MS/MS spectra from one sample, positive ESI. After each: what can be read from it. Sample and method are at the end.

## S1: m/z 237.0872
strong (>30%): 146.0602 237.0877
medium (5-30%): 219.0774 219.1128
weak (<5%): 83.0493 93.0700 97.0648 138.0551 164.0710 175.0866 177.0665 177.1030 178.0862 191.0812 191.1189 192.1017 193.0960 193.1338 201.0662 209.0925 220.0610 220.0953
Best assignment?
The ion is C11H13N2O4+. Retention 1.0 min.
Candidates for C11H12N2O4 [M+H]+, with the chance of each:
- 3-(3-hydroxy-2-oxo-2,3-dihydro-1H-indol-3-yl)-alanine, NC(CC1(O)C(=O)Nc2ccccc21)C(=O)O, p=0.34
- O=C(O)C(Cc1c[nH]c2ccc(O)cc12)NO, p=0.06
- Formylkynurenine, NC(CC(=O)c1ccccc1NC=O)C(=O)O, p=0.04
- other, p=0.56
Peaks:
- 237.0877 C11H13N2O4+ (precursor)
- 219.0774 C11H11N2O3+ (H2O lost)
- 191.0812 C10H11N2O2+ (CH2O2 lost)
- 146.0602 C9H8NO+ (C2H5NO3 lost)

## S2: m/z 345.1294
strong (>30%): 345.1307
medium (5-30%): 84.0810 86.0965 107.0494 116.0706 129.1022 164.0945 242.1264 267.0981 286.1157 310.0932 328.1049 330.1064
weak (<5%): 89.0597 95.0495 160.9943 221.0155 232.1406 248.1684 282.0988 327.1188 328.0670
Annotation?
Ion formula probably C14H21N2O8+. This ion alone may not settle the call. Retention 1.0 min.
Peaks:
- 345.1307 C14H21N2O8+ (precursor)
- 330.1064 C13H18N2O8+•
- 327.1188 C14H19N2O7+ (H2O lost)
- 310.0932 C14H16NO7+ (H2O + NH3 lost)
- 286.1157 C12H18N2O6+•
- 267.0981 C12H15N2O5+ (C2H6O3 lost)
- 242.1264 C11H18N2O4+•
- 164.0945 C9H12N2O+•
- 129.1022 C6H13N2O+
- 116.0706 C5H10NO2+
- 107.0494 C7H7O+
- 95.0495 C6H7O+
- 89.0597 C4H9O2+
- 86.0965 C5H12N+
- 84.0810 C5H10N+

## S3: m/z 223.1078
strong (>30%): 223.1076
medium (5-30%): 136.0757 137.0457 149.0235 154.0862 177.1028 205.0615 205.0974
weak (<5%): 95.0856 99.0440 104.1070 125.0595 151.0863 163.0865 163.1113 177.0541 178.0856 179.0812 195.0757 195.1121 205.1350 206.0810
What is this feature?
The ion is C11H15N2O3+. Retention 1.1 min.
Peaks:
- 223.1076 C11H15N2O3+ (precursor)
- 206.0810 C11H12NO3+ (NH3 lost)
- 205.0974 C11H13N2O2+ (H2O lost)
- 195.1121 C10H15N2O2+ (CO lost)
- 195.0757 C9H11N2O3+ (C2H4 lost)
- 179.0812 C9H11N2O2+ (C2H4O lost)
- 178.0856 C10H12NO2+ (CH3NO lost)
- 177.1028 C10H13N2O+ (CH2O2 lost)
- 177.0541 C10H9O3+ (CH6N2 lost)
- 163.0865 C9H11N2O+ (C2H4O2 lost)
- 154.0862 C8H12NO2+ (C3H3NO lost)
- 151.0863 C8H11N2O+ (C3H4O2 lost)
- 149.0235 C8H5O3+ (C3H10N2 lost)
- 136.0757 C8H10NO+ (C3H5NO2 lost)
- 125.0595 C7H9O2+ (C4H6N2O lost)
- 99.0440 C5H7O2+
- 95.0856 C7H11+

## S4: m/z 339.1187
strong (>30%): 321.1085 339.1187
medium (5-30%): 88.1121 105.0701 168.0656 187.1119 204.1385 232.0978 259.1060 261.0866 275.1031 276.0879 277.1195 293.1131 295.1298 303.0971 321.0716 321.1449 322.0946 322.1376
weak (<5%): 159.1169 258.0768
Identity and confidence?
Likely formula C15H18N2O7 ([M+H]+, ion C15H19N2O7+). Retention 1.1 min.
Peaks:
- 339.1187 C15H19N2O7+ (precursor)
- 321.1085 C15H17N2O6+ (H2O lost)
- 303.0971 C15H15N2O5+ (2 H2O lost)
- 295.1298 C14H19N2O5+ (CO2 lost)
- 293.1131 C14H17N2O5+ (CH2O2 lost)
- 275.1031 C14H15N2O4+ (CH2O2 + H2O lost)
- 261.0866 C13H13N2O4+ (C2H6O3 lost)
- 259.1060 C11H17NO6+•
- 258.0768 C14H12NO4+ (CH7NO3 lost)
- 232.0978 C13H14NO3+
- 204.1385 C13H18NO+
- 187.1119 C13H15O+
- 168.0656 C8H10NO3+
- 159.1169 C12H15+
- 105.0701 C8H9+
- 88.1121 C5H14N+

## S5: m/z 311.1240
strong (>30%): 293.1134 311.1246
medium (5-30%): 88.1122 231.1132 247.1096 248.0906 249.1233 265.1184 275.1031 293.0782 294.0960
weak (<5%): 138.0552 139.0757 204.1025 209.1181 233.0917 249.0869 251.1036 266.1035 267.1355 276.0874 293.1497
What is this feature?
Likely formula C14H18N2O6 ([M+H]+, ion C14H19N2O6+). Retention 1.1 min.
Peaks:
- 311.1246 C14H19N2O6+ (precursor)
- 293.1134 C14H17N2O5+ (H2O lost)
- 276.0874 C14H14NO5+ (H2O + NH3 lost)
- 275.1031 C14H15N2O4+ (2 H2O lost)
- 266.1035 C13H16NO5+ (CH3NO lost)
- 265.1184 C13H17N2O4+ (CH2O2 lost)
- 251.1036 C12H15N2O4+ (C2H4O2 lost)
- 249.1233 C13H17N2O3+ (CH2O3 lost)
- 249.0869 C12H13N2O4+ (C2H6O2 lost)
- 233.0917 C12H13N2O3+ (C2H6O3 lost)
- 231.1132 C13H15N2O2+ (CH4O4 lost)
- 209.1181 C12H17O3+
- 204.1025 C12H14NO2+
- 139.0757 C8H11O2+
- 138.0552 C7H8NO2+
- 88.1122 C5H14N+

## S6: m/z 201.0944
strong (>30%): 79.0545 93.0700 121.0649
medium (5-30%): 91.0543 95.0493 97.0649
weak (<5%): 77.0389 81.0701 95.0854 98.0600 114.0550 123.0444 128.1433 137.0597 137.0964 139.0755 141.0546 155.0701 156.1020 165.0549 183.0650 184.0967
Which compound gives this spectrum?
The ion is C10H17O2S+. Retention 1.7 min.
Peaks:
- 121.0649 C8H9O+ (C2H8OS lost)
- 97.0649 C6H9O+
- 95.0493 C6H7O+
- 93.0700 C7H9+
- 91.0543 C7H7+
- 79.0545 C6H7+

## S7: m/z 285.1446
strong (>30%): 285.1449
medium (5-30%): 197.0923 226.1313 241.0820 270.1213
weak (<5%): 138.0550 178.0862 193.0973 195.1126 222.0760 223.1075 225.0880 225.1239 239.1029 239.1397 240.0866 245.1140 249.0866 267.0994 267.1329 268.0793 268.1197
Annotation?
Best structure, with high confidence: Palythene, CC=CNC1=C(OC)C(=NCC(=O)O)CC(O)(CO)C1 (C13H20N2O5, [M+H]+). Class: Carboxylic acids and derivatives. Retention 1.4 min.
Candidates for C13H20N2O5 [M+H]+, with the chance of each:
- Palythene, CC=CNC1=C(OC)C(=NCC(=O)O)CC(O)(CO)C1, p=0.95
- other, p=0.05
Peaks:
- 285.1449 C13H21N2O5+ (precursor)
- 270.1213 C12H18N2O5+•
- 245.1140 C10H17N2O5+ (C3H4 lost)
- 241.0820 C10H13N2O5+ (C3H8 lost)
- 240.0866 C11H14NO5+ (C2H7N lost)
- 239.1397 C12H19N2O3+ (CH2O2 lost)
- 239.1029 C11H15N2O4+ (C2H6O lost)
- 226.1313 C11H18N2O3+•
- 225.0880 C10H13N2O4+ (C3H8O lost)
- 223.1075 C11H15N2O3+ (C2H6O2 lost)
- 222.0760 C11H12NO4+ (C2H9NO lost)
- 197.0923 C9H13N2O3+ (C4H8O2 lost)
- 195.1126 C10H15N2O2+ (C3H6O3 lost)
- 193.0973 C10H13N2O2+ (C3H8O3 lost)
- 178.0862 C10H12NO2+
- 138.0550 C7H8NO2+

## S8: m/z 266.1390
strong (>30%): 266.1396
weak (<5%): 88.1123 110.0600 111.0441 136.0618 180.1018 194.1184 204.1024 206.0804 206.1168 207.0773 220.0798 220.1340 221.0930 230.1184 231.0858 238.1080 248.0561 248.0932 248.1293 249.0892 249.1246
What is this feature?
The ion is C14H20NO4+. Retention 1.0 min.
Peaks:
- 266.1396 C14H20NO4+ (precursor)
- 248.1293 C14H18NO3+ (H2O lost)
- 238.1080 C12H16NO4+ (C2H4 lost)
- 230.1184 C14H16NO2+ (2 H2O lost)
- 220.1340 C13H18NO2+ (CH2O2 lost)
- 206.1168 C12H16NO2+ (C2H4O2 lost)
- 204.1024 C12H14NO2+ (C2H6O2 lost)
- 194.1184 C11H16NO2+ (C3H4O2 lost)
- 180.1018 C10H14NO2+ (C4H6O2 lost)
- 111.0441 C6H7O2+
- 110.0600 C6H8NO+
- 88.1123 C5H14N+

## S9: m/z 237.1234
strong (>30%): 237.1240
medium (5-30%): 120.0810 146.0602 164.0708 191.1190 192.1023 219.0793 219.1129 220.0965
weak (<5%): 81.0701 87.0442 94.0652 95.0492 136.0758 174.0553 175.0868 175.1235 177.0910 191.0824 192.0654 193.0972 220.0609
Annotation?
The ion is C12H17N2O3+. Retention 1.7 min.
Peaks:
- 237.1240 C12H17N2O3+ (precursor)
- 220.0965 C12H14NO3+ (NH3 lost)
- 219.1129 C12H15N2O2+ (H2O lost)
- 193.0972 C10H13N2O2+ (C2H4O lost)
- 192.1023 C11H14NO2+ (CH3NO lost)
- 192.0654 C10H10NO3+ (C2H7N lost)
- 191.1190 C11H15N2O+ (CH2O2 lost)
- 191.0824 C10H11N2O2+ (C2H6O lost)
- 177.0910 C11H13O2+ (CH4N2O lost)
- 175.1235 C11H15N2+ (CH2O3 lost)
- 175.0868 C10H11N2O+ (C2H6O2 lost)
- 174.0553 C10H8NO2+ (C2H9NO lost)
- 164.0708 C9H10NO2+ (C3H7NO lost)
- 146.0602 C9H8NO+ (C3H9NO2 lost)
- 136.0758 C8H10NO+
- 120.0810 C8H10N+
- 95.0492 C6H7O+
- 94.0652 C6H8N+
- 87.0442 C4H7O2+
- 81.0701 C6H9+

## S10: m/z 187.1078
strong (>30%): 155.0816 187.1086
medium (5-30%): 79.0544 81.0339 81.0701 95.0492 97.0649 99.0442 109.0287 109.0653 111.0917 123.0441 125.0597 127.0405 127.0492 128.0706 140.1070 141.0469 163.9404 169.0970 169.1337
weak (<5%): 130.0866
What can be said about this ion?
The ion is C8H15N2O3+. Retention 0.9 min.
Peaks:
- 187.1086 C8H15N2O3+ (precursor)
- 169.0970 C8H13N2O2+ (H2O lost)
- 155.0816 C7H11N2O2+ (CH4O lost)
- 130.0866 C6H12NO2+ (C2H3NO lost)
- 128.0706 C6H10NO2+ (C2H5NO lost)
- 125.0597 C7H9O2+ (CH6N2O lost)
- 123.0441 C7H7O2+ (CH8N2O lost)
- 111.0917 C6H11N2+ (C2H4O3 lost)
- 109.0653 C7H9O+ (CH6N2O2 lost)
- 109.0287 C6H5O2+ (C2H10N2O lost)
- 99.0442 C5H7O2+ (C3H8N2O lost)
- 97.0649 C6H9O+ (C2H6N2O2 lost)
- 95.0492 C6H7O+ (C2H8N2O2 lost)
- 81.0701 C6H9+
- 81.0339 C5H5O+
- 79.0544 C6H7+

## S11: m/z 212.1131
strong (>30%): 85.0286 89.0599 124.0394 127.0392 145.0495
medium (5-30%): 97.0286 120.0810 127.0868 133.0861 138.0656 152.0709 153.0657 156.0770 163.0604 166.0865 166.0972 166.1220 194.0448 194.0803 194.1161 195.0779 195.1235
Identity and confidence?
The ion is C7H18NO6+. Retention 0.9 min.
Peaks:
- 163.0604 C6H11O5+ (CH7NO lost)
- 145.0495 C6H9O4+ (CH9NO2 lost)
- 133.0861 C6H13O3+ (CH5NO3 lost)
- 127.0392 C6H7O3+ (CH11NO3 lost)
- 97.0286 C5H5O2+
- 89.0599 C4H9O2+
- 85.0286 C4H5O2+

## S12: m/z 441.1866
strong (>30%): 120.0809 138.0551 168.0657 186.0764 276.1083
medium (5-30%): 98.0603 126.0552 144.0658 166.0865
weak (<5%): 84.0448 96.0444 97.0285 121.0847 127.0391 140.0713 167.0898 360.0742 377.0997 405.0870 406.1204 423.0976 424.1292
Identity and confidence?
Likely formula C20H28N2O9 ([M+H]+, ion C20H29N2O9+). Retention 1.5 min.
Peaks:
- 276.1083 C11H18NO7+
- 186.0764 C8H12NO4+
- 168.0657 C8H10NO3+
- 166.0865 C9H12NO2+
- 144.0658 C6H10NO3+
- 138.0551 C7H8NO2+
- 126.0552 C6H8NO2+
- 120.0809 C8H10N+
- 98.0603 C5H8NO+

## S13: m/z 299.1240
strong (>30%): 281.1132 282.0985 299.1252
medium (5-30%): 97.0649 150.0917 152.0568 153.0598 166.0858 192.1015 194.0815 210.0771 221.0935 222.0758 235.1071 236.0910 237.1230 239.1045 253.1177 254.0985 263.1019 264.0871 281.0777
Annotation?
The ion is C13H19N2O6+. Retention 1.4 min.
Peaks:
- 299.1252 C13H19N2O6+ (precursor)
- 281.1132 C13H17N2O5+ (H2O lost)
- 264.0871 C13H14NO5+ (H2O + NH3 lost)
- 253.1177 C12H17N2O4+ (CH2O2 lost)
- 237.1230 C12H17N2O3+ (CH2O3 lost)
- 236.0910 C12H14NO4+ (CH5NO2 lost)
- 235.1071 C12H15N2O3+ (CH2O2 + H2O lost)
- 222.0758 C11H12NO4+ (C2H7NO2 lost)
- 210.0771 C10H12NO4+ (C3H7NO2 lost)
- 194.0815 C10H12NO3+
- 192.1015 C11H14NO2+
- 166.0858 C9H12NO2+
- 150.0917 C9H12NO+
- 97.0649 C6H9O+

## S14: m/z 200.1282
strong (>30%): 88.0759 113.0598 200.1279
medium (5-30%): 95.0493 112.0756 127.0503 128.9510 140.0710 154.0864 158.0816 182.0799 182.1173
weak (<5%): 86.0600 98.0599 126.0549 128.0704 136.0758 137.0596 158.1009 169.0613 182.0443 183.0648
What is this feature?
The ion is C10H18NO3+. Retention 1.1 min.
Peaks:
- 200.1279 C10H18NO3+ (precursor)
- 182.1173 C10H16NO2+ (H2O lost)
- 158.0816 C7H12NO3+ (C3H6 lost)
- 154.0864 C8H12NO2+ (C2H6O lost)
- 140.0710 C7H10NO2+ (C3H8O lost)
- 137.0596 C8H9O2+ (C2H9NO lost)
- 136.0758 C8H10NO+ (C2H8O2 lost)
- 128.0704 C6H10NO2+ (C4H8O lost)
- 126.0549 C6H8NO2+ (C4H10O lost)
- 113.0598 C6H9O2+ (C4H9NO lost)
- 112.0756 C6H10NO+ (C4H8O2 lost)
- 98.0599 C5H8NO+
- 95.0493 C6H7O+
- 88.0759 C4H10NO+
- 86.0600 C4H8NO+

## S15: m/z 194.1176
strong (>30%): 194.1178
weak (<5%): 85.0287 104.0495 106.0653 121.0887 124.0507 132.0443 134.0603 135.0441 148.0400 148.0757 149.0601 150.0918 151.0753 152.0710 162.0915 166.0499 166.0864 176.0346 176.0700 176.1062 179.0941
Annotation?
The ion is C11H16NO2+. Retention 1.2 min.
Candidates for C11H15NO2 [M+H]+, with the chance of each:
- Ethyl 4-(dimethylamino)benzoate, CCOC(=O)c1ccc(N(C)C)cc1, p=0.10
- other, p=0.90
Peaks:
- 194.1178 C11H16NO2+ (precursor)
- 179.0941 C10H13NO2+•
- 176.1062 C11H14NO+ (H2O lost)
- 166.0864 C9H12NO2+ (C2H4 lost)
- 162.0915 C10H12NO+ (CH4O lost)
- 152.0710 C8H10NO2+ (C3H6 lost)
- 151.0753 C9H11O2+ (C2H5N lost)
- 150.0918 C9H12NO+ (C2H4O lost)
- 149.0601 C9H9O2+ (C2H7N lost)
- 148.0757 C9H10NO+ (C2H6O lost)
- 135.0441 C8H7O2+ (C3H9N lost)
- 134.0603 C8H8NO+ (C3H8O lost)
- 132.0443 C8H6NO+ (C3H10O lost)
- 121.0887 C8H11N+•
- 106.0653 C7H8N+ (C4H8O2 lost)
- 104.0495 C7H6N+ (C4H10O2 lost)
- 85.0287 C4H5O2+

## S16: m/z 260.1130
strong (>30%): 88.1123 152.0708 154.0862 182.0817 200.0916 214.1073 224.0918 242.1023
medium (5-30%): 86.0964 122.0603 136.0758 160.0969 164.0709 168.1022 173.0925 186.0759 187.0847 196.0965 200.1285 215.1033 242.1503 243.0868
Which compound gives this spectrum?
Not annotated. Retention 1.2 min.

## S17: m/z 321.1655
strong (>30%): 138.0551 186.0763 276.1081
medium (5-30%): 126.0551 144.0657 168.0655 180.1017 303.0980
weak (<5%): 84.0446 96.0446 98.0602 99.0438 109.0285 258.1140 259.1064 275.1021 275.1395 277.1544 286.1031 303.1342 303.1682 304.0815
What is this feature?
The ion is C13H25N2O7+. Class: Organooxygen compounds. Retention 1.4 min.
Peaks:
- 276.1081 C11H18NO7+ (C2H7N lost)
- 186.0763 C8H12NO4+
- 180.1017 C10H14NO2+
- 168.0655 C8H10NO3+
- 144.0657 C6H10NO3+
- 138.0551 C7H8NO2+
- 126.0551 C6H8NO2+
- 98.0602 C5H8NO+

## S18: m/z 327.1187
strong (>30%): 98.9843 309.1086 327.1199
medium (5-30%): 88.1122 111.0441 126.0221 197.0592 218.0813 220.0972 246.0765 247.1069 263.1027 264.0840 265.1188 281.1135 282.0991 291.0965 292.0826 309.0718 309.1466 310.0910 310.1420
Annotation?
The ion is C14H19N2O7+. Retention 1.0 min.
Peaks:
- 327.1199 C14H19N2O7+ (precursor)
- 309.1086 C14H17N2O6+ (H2O lost)
- 292.0826 C14H14NO6+ (H2O + NH3 lost)
- 281.1135 C13H17N2O5+ (CH2O2 lost)
- 265.1188 C13H17N2O4+ (CH2O3 lost)
- 263.1027 C13H15N2O4+ (CH2O2 + H2O lost)
- 247.1069 C13H15N2O3+ (CH4O4 lost)
- 246.0765 C13H12NO4+ (CH7NO3 lost)
- 220.0972 C12H14NO3+
- 218.0813 C12H12NO3+
- 197.0592 C13H9O2+
- 111.0441 C6H7O2+
- 88.1122 C5H14N+

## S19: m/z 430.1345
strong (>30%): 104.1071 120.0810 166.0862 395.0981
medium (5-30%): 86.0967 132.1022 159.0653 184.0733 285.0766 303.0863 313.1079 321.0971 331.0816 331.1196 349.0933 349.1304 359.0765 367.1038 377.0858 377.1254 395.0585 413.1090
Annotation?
The ion is C18H24NO11+. Retention 1.4 min.
Peaks:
- 413.1090 C18H21O11+ (NH3 lost)
- 395.0981 C18H19O10+ (H2O + NH3 lost)
- 359.0765 C18H15O8+ (H9NO3 lost)
- 331.0816 C17H15O7+ (CH9NO4 lost)
- 321.0971 C16H17O7+
- 303.0863 C16H15O6+
- 285.0766 C16H13O5+
- 184.0733 C9H12O4+•
- 166.0862 C9H12NO2+
- 159.0653 C7H11O4+

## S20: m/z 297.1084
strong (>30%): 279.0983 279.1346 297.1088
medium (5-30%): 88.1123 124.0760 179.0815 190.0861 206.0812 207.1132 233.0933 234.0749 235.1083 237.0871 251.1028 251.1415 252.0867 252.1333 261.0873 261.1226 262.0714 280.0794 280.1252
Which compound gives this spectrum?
The ion is C13H17N2O6+. Retention 1.1 min.
Peaks:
- 297.1088 C13H17N2O6+ (precursor)
- 279.0983 C13H15N2O5+ (H2O lost)
- 262.0714 C13H12NO5+ (H2O + NH3 lost)
- 261.0873 C13H13N2O4+ (2 H2O lost)
- 252.0867 C12H14NO5+ (CH3NO lost)
- 251.1028 C12H15N2O4+ (CH2O2 lost)
- 237.0871 C11H13N2O4+ (C2H4O2 lost)
- 235.1083 C12H15N2O3+ (CH2O3 lost)
- 207.1132 C11H15N2O2+ (C2H2O4 lost)
- 206.0812 C11H12NO3+ (C2H5NO3 lost)
- 190.0861 C11H12NO2+
- 179.0815 C9H11N2O2+
- 124.0760 C7H10NO+

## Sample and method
Source given for the study: Ocean Environmental Samples
Mass spectrometer: Q Exactive
Method: Q Exactive
Study: 220420 EcoHABMBARI0421 EnvMetabOrbi
